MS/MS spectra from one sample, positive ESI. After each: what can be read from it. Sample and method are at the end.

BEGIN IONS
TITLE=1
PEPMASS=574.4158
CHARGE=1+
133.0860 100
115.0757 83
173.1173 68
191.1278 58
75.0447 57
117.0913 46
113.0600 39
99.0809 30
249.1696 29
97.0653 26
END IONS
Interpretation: C27H60NO11+; most likely C27H56O11 as [M+NH4]+. No structure assigned. Estimated probability 0.93. Eluted at 427 s.
Peaks: 249.1696 C12H25O5+ | 191.1278 C9H19O4+ | 173.1173 C9H17O3+ | 117.0913 C6H13O2+ | 115.0757 C6H11O2+ | 113.0600 C6H9O2+ | 99.0809 C6H11O+ | 97.0653 C6H9O+ | 75.0447 C3H7O2+

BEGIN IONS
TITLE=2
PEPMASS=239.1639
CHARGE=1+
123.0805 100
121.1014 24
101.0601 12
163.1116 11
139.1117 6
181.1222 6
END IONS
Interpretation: The ion is C14H23O3+. Estimated probability 0.97. Eluted at 427 s.
Peaks: 181.1222 C11H17O2+ loss of C3H6O | 163.1116 C11H15O+ loss of C3H8O2 | 139.1117 C9H15O+ | 101.0601 C5H9O2+

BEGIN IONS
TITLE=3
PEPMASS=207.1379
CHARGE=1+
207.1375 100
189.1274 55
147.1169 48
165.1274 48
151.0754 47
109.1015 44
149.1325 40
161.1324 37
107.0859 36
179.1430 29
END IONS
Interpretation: The ion is C13H19O2+. Estimated probability 1.00. Eluted at 428 s.
Peaks: 207.1375 C13H19O2+ (precursor) | 189.1274 C13H17O+ loss of H2O | 179.1430 C12H19O+ loss of CO | 165.1274 C11H17O+ loss of C2H2O | 161.1324 C12H17+ loss of CH2O2 | 151.0754 C9H11O2+ loss of C4H8 | 149.1325 C11H17+ loss of C2H2O2 | 147.1169 C11H15+ loss of C2H4O2 | 109.1015 C8H13+ loss of C5H6O2 | 107.0859 C8H11+

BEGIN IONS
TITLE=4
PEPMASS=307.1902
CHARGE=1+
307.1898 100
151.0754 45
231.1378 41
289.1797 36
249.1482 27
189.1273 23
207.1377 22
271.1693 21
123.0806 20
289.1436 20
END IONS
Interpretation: The ion is C18H27O4+. Estimated probability 1.00. Eluted at 430 s.
Peaks: 307.1898 C18H27O4+ (precursor) | 289.1797 C18H25O3+ loss of H2O | 271.1693 C18H23O2+ loss of 2 H2O | 249.1482 C15H21O3+ loss of C3H6O | 231.1378 C15H19O2+ loss of C3H8O2 | 207.1377 C13H19O2+ | 189.1273 C13H17O+ | 151.0754 C9H11O2+

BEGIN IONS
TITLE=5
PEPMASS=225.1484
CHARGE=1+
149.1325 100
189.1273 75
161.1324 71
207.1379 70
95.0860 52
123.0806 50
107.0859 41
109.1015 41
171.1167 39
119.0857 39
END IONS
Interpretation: C13H21O3+; most likely C13H20O3 as [M+H]+. No structure assigned. Estimated probability 0.88. Eluted at 432 s.
Peaks: 207.1379 C13H19O2+ loss of H2O | 189.1273 C13H17O+ loss of 2 H2O | 171.1167 C13H15+ loss of 3 H2O | 161.1324 C12H17+ loss of CH2O2 + H2O | 149.1325 C11H17+ loss of C2H4O3 | 119.0857 C9H11+ | 109.1015 C8H13+ | 107.0859 C8H11+ | 95.0860 C7H11+

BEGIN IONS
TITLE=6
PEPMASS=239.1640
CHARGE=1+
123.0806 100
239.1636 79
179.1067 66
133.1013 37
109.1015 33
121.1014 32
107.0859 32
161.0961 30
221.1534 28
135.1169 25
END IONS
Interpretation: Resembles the [M+H]+ spectrum of Walleminone (C=C1CC(O)C(O)C(C)C(=O)CC2C1CC2(C)C, m/z 253.1798); the precursor differs by -CH2. 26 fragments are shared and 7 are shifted. Likely C14H22O3, observed as [M+H]+. Treat the relationship as a lead only. Eluted at 433 s.
Peaks: 239.1636 C14H23O3+ (precursor) | 221.1534 C14H21O2+ loss of H2O | 179.1067 C11H15O2+ loss of C3H8O | 161.0961 C11H13O+ loss of C3H10O2 | 135.1169 C10H15+ | 109.1015 C8H13+ | 107.0859 C8H11+

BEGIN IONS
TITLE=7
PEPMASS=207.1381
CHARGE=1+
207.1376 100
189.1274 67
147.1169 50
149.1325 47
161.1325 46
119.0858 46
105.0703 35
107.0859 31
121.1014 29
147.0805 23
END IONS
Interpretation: The ion is C13H19O2+. Estimated probability 1.00. Eluted at 434 s.
Peaks: 207.1376 C13H19O2+ (precursor) | 189.1274 C13H17O+ loss of H2O | 161.1325 C12H17+ loss of CH2O2 | 149.1325 C11H17+ loss of C2H2O2 | 147.1169 C11H15+ loss of C2H4O2 | 147.0805 C10H11O+ loss of C3H8O | 119.0858 C9H11+ loss of C4H8O2 | 107.0859 C8H11+ | 105.0703 C8H9+

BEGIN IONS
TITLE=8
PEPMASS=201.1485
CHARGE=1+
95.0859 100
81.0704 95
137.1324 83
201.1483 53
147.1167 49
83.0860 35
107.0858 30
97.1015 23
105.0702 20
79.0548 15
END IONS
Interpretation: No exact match. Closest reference: Brassylic acid, O=C(O)CCCCCCCCCCCC(=O)O ([M+H-H2O]+ 227.1642), shifted by -26.0157 (-C2H2). 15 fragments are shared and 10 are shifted. Ion formula C11H21O3+. The link is tentative. Eluted at 436 s.
Peaks: 201.1483 C11H21O3+ (precursor) | 147.1167 C11H15+ loss of 3 H2O | 137.1324 C10H17+ loss of CH2O2 + H2O | 107.0858 C8H11+ loss of C3H10O3 | 105.0702 C8H9+ loss of C3H12O3 | 97.1015 C7H13+ | 95.0859 C7H11+ | 83.0860 C6H11+ | 81.0704 C6H9+ | 79.0548 C6H7+

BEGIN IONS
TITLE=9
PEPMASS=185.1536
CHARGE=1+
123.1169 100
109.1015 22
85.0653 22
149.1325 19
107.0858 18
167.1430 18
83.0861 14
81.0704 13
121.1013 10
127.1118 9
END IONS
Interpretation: The ion is C11H21O2+. Estimated probability 1.00. Eluted at 436 s.
Peaks: 167.1430 C11H19O+ loss of H2O | 149.1325 C11H17+ loss of 2 H2O | 127.1118 C8H15O+ loss of C3H6O | 123.1169 C9H15+ loss of C2H6O2 | 109.1015 C8H13+ loss of C3H8O2 | 107.0858 C8H11+ loss of C3H10O2 | 85.0653 C5H9O+ | 83.0861 C6H11+ | 81.0704 C6H9+

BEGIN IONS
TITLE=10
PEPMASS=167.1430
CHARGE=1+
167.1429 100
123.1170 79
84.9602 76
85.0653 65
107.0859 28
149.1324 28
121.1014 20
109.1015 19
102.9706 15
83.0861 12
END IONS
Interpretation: The ion is C11H19O+. Estimated probability 1.00. Eluted at 437 s.
Peaks: 167.1429 C11H19O+ (precursor) | 149.1324 C11H17+ loss of H2O | 123.1170 C9H15+ loss of C2H4O | 109.1015 C8H13+ loss of C3H6O | 107.0859 C8H11+ loss of C3H8O | 85.0653 C5H9O+ loss of C6H10 | 83.0861 C6H11+ loss of C5H8O
Possible structures for C11H18O [M+H]+ (probability): 2,6,6-Trimethyl-1-cyclohexene-1-acetaldehyde, CC1=C(CC=O)C(C)(C)CCC1: 0.24 | none of these: 0.76

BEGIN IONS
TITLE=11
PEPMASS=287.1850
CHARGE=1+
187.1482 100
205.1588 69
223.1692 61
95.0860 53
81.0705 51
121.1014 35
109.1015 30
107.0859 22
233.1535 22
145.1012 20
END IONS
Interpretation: C15H27O5+; most likely C15H26O5 as [M+H]+. No structure assigned. Estimated probability 0.99. Eluted at 438 s.
Peaks: 233.1535 C15H21O2+ loss of 3 H2O | 223.1692 C14H23O2+ loss of CH2O2 + H2O | 205.1588 C14H21O+ loss of CH6O4 | 187.1482 C14H19+ | 145.1012 C11H13+ | 109.1015 C8H13+ | 107.0859 C8H11+ | 95.0860 C7H11+ | 81.0705 C6H9+

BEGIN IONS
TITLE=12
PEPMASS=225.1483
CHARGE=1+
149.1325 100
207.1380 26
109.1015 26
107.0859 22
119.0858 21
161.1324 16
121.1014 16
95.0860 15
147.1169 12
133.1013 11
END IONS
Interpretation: Level 3: related to the [M+H-H2O]+ ion of 5-(6-Methyl-6-hydroxyheptyl)furan-2(5H)-one, CC(C)(O)CCCCCC1C=CC(=O)O1, with +CH2O (+30.0106 Da). 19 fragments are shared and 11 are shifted. That gives C13H21O3+. The link is tentative. Eluted at 438 s.
Peaks: 207.1380 C13H19O2+ loss of H2O | 149.1325 C11H17+ loss of C2H4O3 | 147.1169 C11H15+ loss of C2H6O3 | 119.0858 C9H11+ | 109.1015 C8H13+ | 107.0859 C8H11+ | 95.0860 C7H11+

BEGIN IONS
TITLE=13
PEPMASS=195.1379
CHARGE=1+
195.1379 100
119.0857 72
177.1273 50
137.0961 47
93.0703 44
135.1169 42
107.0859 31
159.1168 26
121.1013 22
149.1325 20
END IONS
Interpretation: The ion is C12H19O2+. Estimated probability 1.00. Eluted at 439 s.
Peaks: 195.1379 C12H19O2+ (precursor) | 177.1273 C12H17O+ loss of H2O | 159.1168 C12H15+ loss of 2 H2O | 149.1325 C11H17+ loss of CH2O2 | 137.0961 C9H13O+ loss of C3H6O | 135.1169 C10H15+ loss of C2H4O2 | 119.0857 C9H11+ loss of C3H8O2 | 107.0859 C8H11+ loss of C4H8O2 | 93.0703 C7H9+

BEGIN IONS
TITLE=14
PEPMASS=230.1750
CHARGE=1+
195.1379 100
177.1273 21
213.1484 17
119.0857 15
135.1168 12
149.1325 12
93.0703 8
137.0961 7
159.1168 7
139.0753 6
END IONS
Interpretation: C12H24NO3+; most likely C12H20O3 as [M+NH4]+. No structure assigned. Likely class: Lactones. Estimated probability 0.95. Eluted at 440 s.
Peaks: 213.1484 C12H21O3+ loss of NH3 | 195.1379 C12H19O2+ loss of H2O + NH3 | 177.1273 C12H17O+ loss of 2 H2O + NH3 | 159.1168 C12H15+ loss of H9NO3 | 149.1325 C11H17+ loss of CH7NO3 | 137.0961 C9H13O+ loss of C3H11NO2 | 135.1168 C10H15+ loss of C2H9NO3 | 119.0857 C9H11+ | 93.0703 C7H9+

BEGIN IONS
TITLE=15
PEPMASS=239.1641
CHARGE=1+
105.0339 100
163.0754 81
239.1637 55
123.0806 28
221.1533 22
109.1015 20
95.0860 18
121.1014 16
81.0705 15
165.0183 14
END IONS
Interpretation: The ion is C14H23O3+. May be an in-source fragment. Estimated probability 1.00. Eluted at 440 s.
Peaks: 239.1637 C14H23O3+ (precursor) | 221.1533 C14H21O2+ loss of H2O | 109.1015 C8H13+ | 105.0339 C7H5O+ | 95.0860 C7H11+ | 81.0705 C6H9+

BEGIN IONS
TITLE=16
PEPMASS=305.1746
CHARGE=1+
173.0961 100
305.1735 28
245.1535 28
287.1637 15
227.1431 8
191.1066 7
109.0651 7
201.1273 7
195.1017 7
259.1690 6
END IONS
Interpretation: The ion is C18H25O4+. Estimated probability 1.00. Eluted at 440 s.
Peaks: 305.1735 C18H25O4+ (precursor) | 259.1690 C17H23O2+ loss of CH2O2 | 245.1535 C16H21O2+ loss of C2H4O2 | 227.1431 C16H19O+ loss of C2H6O3 | 201.1273 C14H17O+ | 195.1017 C11H15O3+ | 191.1066 C12H15O2+ | 173.0961 C12H13O+ | 109.0651 C7H9O+

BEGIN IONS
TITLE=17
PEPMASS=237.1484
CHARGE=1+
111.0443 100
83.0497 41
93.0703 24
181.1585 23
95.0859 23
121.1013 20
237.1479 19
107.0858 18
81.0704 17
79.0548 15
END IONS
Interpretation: The ion is C14H21O3+. Estimated probability 1.00. Eluted at 442 s.
Peaks: 237.1479 C14H21O3+ (precursor) | 181.1585 C12H21O+ loss of C2O2 | 111.0443 C6H7O2+ | 107.0858 C8H11+ | 95.0859 C7H11+ | 93.0703 C7H9+ | 83.0497 C5H7O+ | 81.0704 C6H9+ | 79.0548 C6H7+

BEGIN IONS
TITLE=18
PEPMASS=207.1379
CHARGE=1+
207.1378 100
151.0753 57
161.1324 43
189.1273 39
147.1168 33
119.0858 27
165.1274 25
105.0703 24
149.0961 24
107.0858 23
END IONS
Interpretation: The ion is C13H19O2+. Estimated probability 1.00. Eluted at 444 s.
Peaks: 207.1378 C13H19O2+ (precursor) | 189.1273 C13H17O+ loss of H2O | 165.1274 C11H17O+ loss of C2H2O | 161.1324 C12H17+ loss of CH2O2 | 151.0753 C9H11O2+ loss of C4H8 | 149.0961 C10H13O+ loss of C3H6O | 147.1168 C11H15+ loss of C2H4O2 | 119.0858 C9H11+ loss of C4H8O2 | 107.0858 C8H11+ | 105.0703 C8H9+

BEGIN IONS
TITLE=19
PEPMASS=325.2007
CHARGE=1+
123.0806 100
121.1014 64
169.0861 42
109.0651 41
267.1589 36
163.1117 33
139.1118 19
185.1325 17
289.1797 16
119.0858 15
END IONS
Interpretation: The ion is C18H29O5+. Estimated probability 0.99. Eluted at 445 s.
Peaks: 289.1797 C18H25O3+ loss of 2 H2O | 267.1589 C15H23O4+ loss of C3H6O | 169.0861 C9H13O3+ | 163.1117 C11H15O+ | 139.1118 C9H15O+ | 119.0858 C9H11+ | 109.0651 C7H9O+

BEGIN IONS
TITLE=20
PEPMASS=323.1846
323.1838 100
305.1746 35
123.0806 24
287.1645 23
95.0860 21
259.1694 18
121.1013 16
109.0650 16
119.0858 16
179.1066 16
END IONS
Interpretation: Not annotated. Eluted at 445 s.

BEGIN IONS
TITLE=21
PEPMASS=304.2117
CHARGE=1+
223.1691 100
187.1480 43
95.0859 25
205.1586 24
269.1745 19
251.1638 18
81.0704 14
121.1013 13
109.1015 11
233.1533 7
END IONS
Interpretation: C15H30NO5+; most likely C15H26O5 as [M+NH4]+. No structure assigned. Estimated probability 0.99. Eluted at 446 s.
Peaks: 269.1745 C15H25O4+ loss of H2O + NH3 | 251.1638 C15H23O3+ loss of 2 H2O + NH3 | 233.1533 C15H21O2+ loss of H9NO3 | 223.1691 C14H23O2+ loss of CH7NO3 | 205.1586 C14H21O+ loss of CH9NO4 | 187.1480 C14H19+ | 109.1015 C8H13+ | 95.0859 C7H11+ | 81.0704 C6H9+

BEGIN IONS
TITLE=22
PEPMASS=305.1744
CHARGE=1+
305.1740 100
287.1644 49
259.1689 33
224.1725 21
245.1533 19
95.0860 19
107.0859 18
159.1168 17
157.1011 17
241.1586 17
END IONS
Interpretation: The ion is C18H25O4+. Estimated probability 1.00. Eluted at 448 s.
Peaks: 305.1740 C18H25O4+ (precursor) | 287.1644 C18H23O3+ loss of H2O | 259.1689 C17H23O2+ loss of CH2O2 | 245.1533 C16H21O2+ loss of C2H4O2 | 241.1586 C17H21O+ loss of CH2O2 + H2O | 159.1168 C12H15+ | 157.1011 C12H13+ | 107.0859 C8H11+ | 95.0860 C7H11+

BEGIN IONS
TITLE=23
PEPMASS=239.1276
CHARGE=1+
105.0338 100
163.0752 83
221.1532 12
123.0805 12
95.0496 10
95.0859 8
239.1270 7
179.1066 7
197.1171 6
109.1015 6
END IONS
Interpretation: C13H19O4+; most likely C13H18O4 as [M+H]+. No structure assigned. Likely class: Benzene and substituted derivatives. Estimated probability 0.94. Eluted at 450 s.
Peaks: 239.1270 C13H19O4+ (precursor) | 197.1171 C11H17O3+ loss of C2H2O | 179.1066 C11H15O2+ loss of C2H4O2 | 163.0752 C10H11O2+ loss of C3H8O2 | 109.1015 C8H13+ | 105.0338 C7H5O+ | 95.0859 C7H11+ | 95.0496 C6H7O+

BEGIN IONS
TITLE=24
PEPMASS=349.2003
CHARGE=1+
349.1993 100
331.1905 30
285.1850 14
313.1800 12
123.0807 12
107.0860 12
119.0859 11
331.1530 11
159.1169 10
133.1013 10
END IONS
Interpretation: Not annotated. Eluted at 450 s.

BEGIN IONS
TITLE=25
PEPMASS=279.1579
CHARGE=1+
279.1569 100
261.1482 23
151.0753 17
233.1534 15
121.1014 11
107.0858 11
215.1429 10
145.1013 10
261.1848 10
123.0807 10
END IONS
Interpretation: Level 3: related to the [M+H-H2O]+ ion of artemisinin, CC1CCC2C(C)C(=O)OC3OC4(C)CCC1C32OO4, with +CH2 (+14.0157 Da). 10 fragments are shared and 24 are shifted. Ion formula C16H23O4+. The link is tentative. Eluted at 450 s.
Peaks: 279.1569 C16H23O4+ (precursor) | 261.1482 C16H21O3+ loss of H2O | 233.1534 C15H21O2+ loss of CH2O2 | 215.1429 C15H19O+ loss of CH2O2 + H2O | 151.0753 C9H11O2+ | 145.1013 C11H13+ | 107.0858 C8H11+

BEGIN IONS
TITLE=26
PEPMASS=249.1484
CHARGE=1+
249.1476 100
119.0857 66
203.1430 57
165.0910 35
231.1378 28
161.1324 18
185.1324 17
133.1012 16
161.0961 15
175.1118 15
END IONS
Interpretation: C15H21O3+; most likely C15H20O3 as [M+H]+. No structure assigned. Estimated probability 0.79. Eluted at 452 s.
Peaks: 249.1476 C15H21O3+ (precursor) | 231.1378 C15H19O2+ loss of H2O | 203.1430 C14H19O+ loss of CH2O2 | 185.1324 C14H17+ loss of CH2O2 + H2O | 175.1118 C12H15O+ loss of C3H6O2 | 165.0910 C10H13O2+ loss of C5H8O | 161.1324 C12H17+ loss of C3H4O3 | 161.0961 C11H13O+ loss of C4H8O2 | 119.0857 C9H11+

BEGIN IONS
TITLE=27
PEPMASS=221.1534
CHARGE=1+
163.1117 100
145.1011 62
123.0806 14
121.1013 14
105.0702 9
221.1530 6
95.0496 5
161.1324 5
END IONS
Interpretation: The ion is C14H21O2+. Estimated probability 1.00. Eluted at 452 s.
Peaks: 221.1530 C14H21O2+ (precursor) | 163.1117 C11H15O+ loss of C3H6O | 161.1324 C12H17+ loss of C2H4O2 | 145.1011 C11H13+ loss of C3H8O2 | 105.0702 C8H9+ | 95.0496 C6H7O+

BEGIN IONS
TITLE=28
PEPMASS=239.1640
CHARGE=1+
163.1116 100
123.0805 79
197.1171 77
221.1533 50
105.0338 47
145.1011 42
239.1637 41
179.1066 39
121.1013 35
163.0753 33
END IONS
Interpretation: The ion is C14H23O3+. Estimated probability 1.00. Eluted at 452 s.
Peaks: 239.1637 C14H23O3+ (precursor) | 221.1533 C14H21O2+ loss of H2O | 197.1171 C11H17O3+ loss of C3H6 | 179.1066 C11H15O2+ loss of C3H8O | 163.1116 C11H15O+ loss of C3H8O2 | 145.1011 C11H13+ loss of C3H10O3 | 105.0338 C7H5O+

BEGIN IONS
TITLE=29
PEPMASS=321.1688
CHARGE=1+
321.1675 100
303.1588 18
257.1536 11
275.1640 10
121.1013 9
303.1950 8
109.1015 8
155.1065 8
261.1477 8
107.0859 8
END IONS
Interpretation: No confident match or formula. Eluted at 454 s.

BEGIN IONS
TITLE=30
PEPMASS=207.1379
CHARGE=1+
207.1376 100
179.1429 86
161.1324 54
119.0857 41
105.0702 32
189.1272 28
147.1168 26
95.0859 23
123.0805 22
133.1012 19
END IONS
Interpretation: The ion is C13H19O2+. Estimated probability 1.00. Eluted at 454 s.
Peaks: 207.1376 C13H19O2+ (precursor) | 189.1272 C13H17O+ loss of H2O | 179.1429 C12H19O+ loss of CO | 161.1324 C12H17+ loss of CH2O2 | 147.1168 C11H15+ loss of C2H4O2 | 119.0857 C9H11+ loss of C4H8O2 | 105.0702 C8H9+ | 95.0859 C7H11+

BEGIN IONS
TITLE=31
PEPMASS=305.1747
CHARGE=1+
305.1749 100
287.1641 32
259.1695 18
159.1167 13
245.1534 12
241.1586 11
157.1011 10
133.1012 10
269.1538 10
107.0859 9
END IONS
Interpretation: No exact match. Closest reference: parthenolide, C=C1C(=O)OC2C1CCC(C)=CCCC1(C)OC21 ([M+H]+ 249.1485), shifted by +56.0262 (+C3H4O). (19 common, 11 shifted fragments) Likely C18H24O4, observed as [M+H]+. The scaffold is a hypothesis. Eluted at 456 s.
Peaks: 305.1749 C18H25O4+ (precursor) | 287.1641 C18H23O3+ loss of H2O | 269.1538 C18H21O2+ loss of 2 H2O | 259.1695 C17H23O2+ loss of CH2O2 | 245.1534 C16H21O2+ loss of C2H4O2 | 241.1586 C17H21O+ loss of CH2O2 + H2O | 159.1167 C12H15+ | 157.1011 C12H13+ | 107.0859 C8H11+

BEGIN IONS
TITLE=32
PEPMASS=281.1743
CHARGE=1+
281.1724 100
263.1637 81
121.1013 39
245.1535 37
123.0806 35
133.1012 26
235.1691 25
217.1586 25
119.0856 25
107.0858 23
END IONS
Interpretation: Not annotated. Eluted at 457 s.

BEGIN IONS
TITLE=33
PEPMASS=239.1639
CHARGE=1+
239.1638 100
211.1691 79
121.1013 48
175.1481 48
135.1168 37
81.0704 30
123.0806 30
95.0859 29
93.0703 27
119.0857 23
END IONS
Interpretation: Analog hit: 5-hydroxyculmorin | CC1(C)C(O)CCC2(C)C3C(O)CC2(C)C(O)C31 | [M+H-H2O]+ | delta +1.9793 | +O -CH2. (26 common, 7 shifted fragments) That gives C14H23O3+. Treat the relationship as a lead only. Eluted at 459 s.
Peaks: 239.1638 C14H23O3+ (precursor) | 175.1481 C13H19+ loss of CH2O2 + H2O | 135.1168 C10H15+ | 119.0857 C9H11+ | 95.0859 C7H11+ | 93.0703 C7H9+ | 81.0704 C6H9+

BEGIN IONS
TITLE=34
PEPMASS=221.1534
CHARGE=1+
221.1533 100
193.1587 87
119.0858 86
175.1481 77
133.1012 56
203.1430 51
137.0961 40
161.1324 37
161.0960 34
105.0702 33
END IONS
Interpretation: The ion is C14H21O2+. Estimated probability 1.00. Eluted at 462 s.
Peaks: 221.1533 C14H21O2+ (precursor) | 203.1430 C14H19O+ loss of H2O | 193.1587 C13H21O+ loss of CO | 175.1481 C13H19+ loss of CH2O2 | 161.1324 C12H17+ loss of C2H4O2 | 161.0960 C11H13O+ loss of C3H8O | 137.0961 C9H13O+ loss of C5H8O | 119.0858 C9H11+ | 105.0702 C8H9+

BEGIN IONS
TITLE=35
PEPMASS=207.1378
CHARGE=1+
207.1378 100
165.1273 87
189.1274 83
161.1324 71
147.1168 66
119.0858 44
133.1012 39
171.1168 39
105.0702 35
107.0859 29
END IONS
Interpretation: The ion is C13H19O2+. Estimated probability 1.00. Eluted at 466 s.
Peaks: 207.1378 C13H19O2+ (precursor) | 189.1274 C13H17O+ loss of H2O | 171.1168 C13H15+ loss of 2 H2O | 165.1273 C11H17O+ loss of C2H2O | 161.1324 C12H17+ loss of CH2O2 | 147.1168 C11H15+ loss of C2H4O2 | 119.0858 C9H11+ loss of C4H8O2 | 107.0859 C8H11+ | 105.0702 C8H9+

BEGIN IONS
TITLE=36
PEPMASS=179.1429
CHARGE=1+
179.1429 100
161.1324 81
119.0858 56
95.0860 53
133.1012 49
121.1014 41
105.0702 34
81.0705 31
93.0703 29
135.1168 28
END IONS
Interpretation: The ion is C12H19O+. Estimated probability 1.00. Eluted at 466 s.
Peaks: 179.1429 C12H19O+ (precursor) | 161.1324 C12H17+ loss of H2O | 135.1168 C10H15+ loss of C2H4O | 119.0858 C9H11+ loss of C3H8O | 105.0702 C8H9+ loss of C4H10O | 95.0860 C7H11+ loss of C5H8O | 93.0703 C7H9+ loss of C5H10O | 81.0705 C6H9+ loss of C6H10O

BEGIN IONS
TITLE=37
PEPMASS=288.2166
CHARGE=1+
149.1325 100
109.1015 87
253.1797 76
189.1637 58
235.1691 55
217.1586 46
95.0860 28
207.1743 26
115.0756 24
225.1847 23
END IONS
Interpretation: C15H30NO4+; most likely C15H26O4 as [M+NH4]+. No structure assigned. Estimated probability 0.97. Eluted at 467 s.
Peaks: 253.1797 C15H25O3+ loss of H2O + NH3 | 235.1691 C15H23O2+ loss of 2 H2O + NH3 | 225.1847 C14H25O2+ loss of CH5NO2 | 217.1586 C15H21O+ loss of H9NO3 | 207.1743 C14H23O+ loss of CH7NO3 | 189.1637 C14H21+ loss of CH9NO4 | 149.1325 C11H17+ | 115.0756 C6H11O2+ | 109.1015 C8H13+ | 95.0860 C7H11+

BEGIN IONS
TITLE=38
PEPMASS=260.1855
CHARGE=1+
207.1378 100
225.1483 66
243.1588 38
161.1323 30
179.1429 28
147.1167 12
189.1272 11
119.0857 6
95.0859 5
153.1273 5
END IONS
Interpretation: The ion is C13H26NO4+. Estimated probability 1.00. Eluted at 473 s.
Peaks: 243.1588 C13H23O4+ loss of NH3 | 225.1483 C13H21O3+ loss of H2O + NH3 | 207.1378 C13H19O2+ loss of 2 H2O + NH3 | 189.1272 C13H17O+ loss of H9NO3 | 179.1429 C12H19O+ loss of CH7NO3 | 161.1323 C12H17+ loss of CH9NO4 | 153.1273 C10H17O+ | 147.1167 C11H15+ | 119.0857 C9H11+ | 95.0859 C7H11+

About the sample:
Source given for the study: environmental samples
Instrument: Q Exactive
Sample metadata: setting: coastal seawater pier; storage ph: 7; treatment: xenobiotic mix spike; material: seawater extracted on PPL resin; time: 20 h; dose: 1 ng
Study: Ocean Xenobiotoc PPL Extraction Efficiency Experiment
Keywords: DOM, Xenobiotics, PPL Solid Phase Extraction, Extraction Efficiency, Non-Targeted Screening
